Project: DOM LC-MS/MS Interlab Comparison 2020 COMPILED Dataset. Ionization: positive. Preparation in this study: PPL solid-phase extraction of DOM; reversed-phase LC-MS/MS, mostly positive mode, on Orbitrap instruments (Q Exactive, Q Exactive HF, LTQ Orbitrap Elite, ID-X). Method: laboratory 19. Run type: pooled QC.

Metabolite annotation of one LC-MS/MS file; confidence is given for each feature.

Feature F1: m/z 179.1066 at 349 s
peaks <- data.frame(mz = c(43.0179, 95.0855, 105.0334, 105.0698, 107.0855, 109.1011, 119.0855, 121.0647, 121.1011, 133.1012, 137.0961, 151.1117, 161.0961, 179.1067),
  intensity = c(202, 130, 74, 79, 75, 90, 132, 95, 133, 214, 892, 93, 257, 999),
  annotation = c("C2H3O+ (C9H12O lost)", "C7H11+ (C4H4O2 lost)", "C7H5O+ (C4H10O lost)", "C8H9+ (C3H6O2 lost)", "C8H11+ (C3H4O2 lost)", "C8H13+ (C3H2O2 lost)", "C9H11+ (C2H4O2 lost)", "C8H9O+ (C3H6O lost)", NA, "C10H13+ (CH2O2 lost)", NA, "C10H15O+ (CO lost)", "C11H13O+ (H2O lost)", "C11H15O2+ (precursor)"))
Assignment: The ion is C11H15O2+. Likely class: Organooxygen compounds.

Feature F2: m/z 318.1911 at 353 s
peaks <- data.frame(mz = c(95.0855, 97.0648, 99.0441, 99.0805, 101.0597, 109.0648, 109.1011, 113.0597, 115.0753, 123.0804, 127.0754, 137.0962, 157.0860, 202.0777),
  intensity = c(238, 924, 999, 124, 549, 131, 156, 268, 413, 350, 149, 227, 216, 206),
  annotation = c("C7H11+", "C6H9O+", "C5H7O2+", "C6H11O+", "C5H9O2+", "C7H9O+", "C8H13+", "C6H9O2+", "C6H11O2+", NA, "C7H11O2+ (C8H17NO4 lost)", NA, "C8H13O3+ (C7H15NO3 lost)", NA))
Assignment: The ion is C15H28NO6+.

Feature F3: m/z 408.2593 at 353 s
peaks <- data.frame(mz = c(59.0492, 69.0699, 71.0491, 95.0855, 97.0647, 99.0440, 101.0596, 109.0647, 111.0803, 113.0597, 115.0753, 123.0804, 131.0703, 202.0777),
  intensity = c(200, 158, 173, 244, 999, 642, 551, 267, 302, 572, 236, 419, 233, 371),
  annotation = c("C3H7O+", "C5H9+", "C4H7O+", "C7H11+", "C6H9O+", "C5H7O2+", "C5H9O2+", "C7H9O+", "C7H11O+", "C6H9O2+", "C6H11O2+", NA, "C6H11O3+", NA))
Assignment: C19H38NO8+; most likely C19H34O8 as [M+NH4]+. No structure assigned.

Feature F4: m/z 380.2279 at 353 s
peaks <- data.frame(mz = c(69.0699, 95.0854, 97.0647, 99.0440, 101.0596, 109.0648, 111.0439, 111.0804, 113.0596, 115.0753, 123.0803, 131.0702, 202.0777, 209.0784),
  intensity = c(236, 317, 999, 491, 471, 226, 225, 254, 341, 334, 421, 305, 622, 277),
  annotation = c("C5H9+", "C7H11+", "C6H9O+", "C5H7O2+", "C5H9O2+", "C7H9O+", "C6H7O2+", "C7H11O+", "C6H9O2+", "C6H11O2+", NA, "C6H11O3+", NA, NA))
Assignment: C17H34NO8+; most likely C17H30O8 as [M+NH4]+. No structure assigned.

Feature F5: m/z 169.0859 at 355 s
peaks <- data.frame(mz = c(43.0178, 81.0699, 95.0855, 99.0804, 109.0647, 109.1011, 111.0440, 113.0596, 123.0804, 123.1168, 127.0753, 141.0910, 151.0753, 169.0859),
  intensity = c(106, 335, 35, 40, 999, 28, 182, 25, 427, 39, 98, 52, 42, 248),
  annotation = c("C2H3O+ (C7H10O2 lost)", "C6H9+ (C3H4O3 lost)", NA, NA, "C7H9O+ (C2H4O2 lost)", NA, "C6H7O2+ (C3H6O lost)", NA, NA, NA, "C7H11O2+ (C2H2O lost)", "C8H13O2+ (CO lost)", "C9H11O2+ (H2O lost)", "C9H13O3+ (precursor)"))
Assignment: The ion is C9H13O3+.

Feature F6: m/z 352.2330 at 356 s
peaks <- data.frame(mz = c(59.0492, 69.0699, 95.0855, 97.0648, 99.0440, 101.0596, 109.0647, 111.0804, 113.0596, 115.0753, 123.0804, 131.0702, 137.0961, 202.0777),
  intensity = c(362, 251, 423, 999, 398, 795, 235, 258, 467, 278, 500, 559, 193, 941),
  annotation = c("C3H7O+", "C5H9+", "C7H11+", "C6H9O+", "C5H7O2+", "C5H9O2+", "C7H9O+", "C7H11O+", "C6H9O2+", "C6H11O2+", NA, "C6H11O3+", NA, NA))
Assignment: C16H34NO7+; most likely C16H30O7 as [M+NH4]+. No structure assigned. Likely class: Organooxygen compounds.

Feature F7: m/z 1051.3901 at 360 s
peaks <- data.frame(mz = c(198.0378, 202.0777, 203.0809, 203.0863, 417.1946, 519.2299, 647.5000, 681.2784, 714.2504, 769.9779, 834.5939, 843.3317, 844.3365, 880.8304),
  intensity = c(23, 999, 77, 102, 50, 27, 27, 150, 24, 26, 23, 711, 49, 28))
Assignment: Unassigned.

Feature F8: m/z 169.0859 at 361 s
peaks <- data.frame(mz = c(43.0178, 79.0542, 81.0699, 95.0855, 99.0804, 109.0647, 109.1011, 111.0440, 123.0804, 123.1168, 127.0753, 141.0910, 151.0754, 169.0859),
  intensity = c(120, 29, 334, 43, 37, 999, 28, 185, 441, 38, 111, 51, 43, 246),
  annotation = c("C2H3O+ (C7H10O2 lost)", NA, "C6H9+ (C3H4O3 lost)", "C7H11+ (C2H2O3 lost)", NA, "C7H9O+ (C2H4O2 lost)", NA, "C6H7O2+ (C3H6O lost)", NA, NA, "C7H11O2+ (C2H2O lost)", "C8H13O2+ (CO lost)", "C9H11O2+ (H2O lost)", "C9H13O3+ (precursor)"))
Assignment: The ion is C9H13O3+.

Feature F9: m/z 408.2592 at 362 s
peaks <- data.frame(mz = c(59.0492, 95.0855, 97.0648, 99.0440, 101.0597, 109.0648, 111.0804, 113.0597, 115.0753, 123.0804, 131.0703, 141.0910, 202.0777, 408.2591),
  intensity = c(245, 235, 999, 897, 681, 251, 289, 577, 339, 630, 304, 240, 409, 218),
  annotation = c("C3H7O+", "C7H11+", "C6H9O+", "C5H7O2+", "C5H9O2+", "C7H9O+", "C7H11O+", "C6H9O2+", "C6H11O2+", NA, "C6H11O3+", "C8H13O2+", NA, "C19H38NO8+ (precursor)"))
Assignment: C19H38NO8+; most likely C19H34O8 as [M+NH4]+. No structure assigned.

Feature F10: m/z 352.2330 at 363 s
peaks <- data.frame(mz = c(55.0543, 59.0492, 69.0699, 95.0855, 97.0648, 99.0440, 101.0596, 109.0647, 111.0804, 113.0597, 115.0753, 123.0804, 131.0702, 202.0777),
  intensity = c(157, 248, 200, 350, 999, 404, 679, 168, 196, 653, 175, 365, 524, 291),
  annotation = c("C4H7+", "C3H7O+", "C5H9+", "C7H11+", "C6H9O+", "C5H7O2+", "C5H9O2+", "C7H9O+", "C7H11O+", "C6H9O2+", "C6H11O2+", NA, "C6H11O3+", NA))
Assignment: C16H34NO7+; most likely C16H30O7 as [M+NH4]+. No structure assigned. Likely class: Organooxygen compounds.

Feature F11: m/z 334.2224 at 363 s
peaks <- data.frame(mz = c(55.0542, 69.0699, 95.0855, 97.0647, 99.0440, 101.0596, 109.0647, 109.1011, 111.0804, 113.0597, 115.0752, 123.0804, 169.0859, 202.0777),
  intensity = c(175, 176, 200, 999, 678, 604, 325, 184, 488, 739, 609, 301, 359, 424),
  annotation = c("C4H7+", "C5H9+", "C7H11+", "C6H9O+", "C5H7O2+", "C5H9O2+", "C7H9O+", "C8H13+", "C7H11O+", "C6H9O2+", "C6H11O2+", NA, "C9H13O3+ (C7H19NO3 lost)", NA))
Assignment: C16H32NO6+; most likely C16H28O6 as [M+NH4]+. No structure assigned.

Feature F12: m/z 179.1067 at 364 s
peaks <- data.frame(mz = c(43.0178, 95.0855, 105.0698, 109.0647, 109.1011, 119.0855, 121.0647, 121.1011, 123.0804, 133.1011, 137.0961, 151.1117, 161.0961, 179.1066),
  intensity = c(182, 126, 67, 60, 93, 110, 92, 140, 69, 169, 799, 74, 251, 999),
  annotation = c("C2H3O+ (C9H12O lost)", "C7H11+ (C4H4O2 lost)", "C8H9+ (C3H6O2 lost)", "C7H9O+ (C4H6O lost)", "C8H13+ (C3H2O2 lost)", "C9H11+ (C2H4O2 lost)", "C8H9O+ (C3H6O lost)", NA, NA, "C10H13+ (CH2O2 lost)", NA, "C10H15O+ (CO lost)", "C11H13O+ (H2O lost)", "C11H15O2+ (precursor)"))
Assignment: C11H15O2+; most likely C11H14O2 as [M+H]+. No structure assigned. Likely class: Organooxygen compounds.
Candidates for C11H14O2 [M+H]+, with the chance of each: 3-acetyl-2,4,4-trimethylcyclohexa-2,5-dien-1-one, CC(=O)C1=C(C)C(=O)C=CC1(C)C (16%); 2,6-dimethyl-6-(2-oxopropyl)cyclohexa-2,4-dien-1-one, CC(=O)CC1(C)C=CC=C(C)C1=O (10%); 5-acetyl-4,6,6-trimethylcyclohexa-2,4-dien-1-one, CC(=O)C1=C(C)C=CC(=O)C1(C)C (7%); none of these (67%)
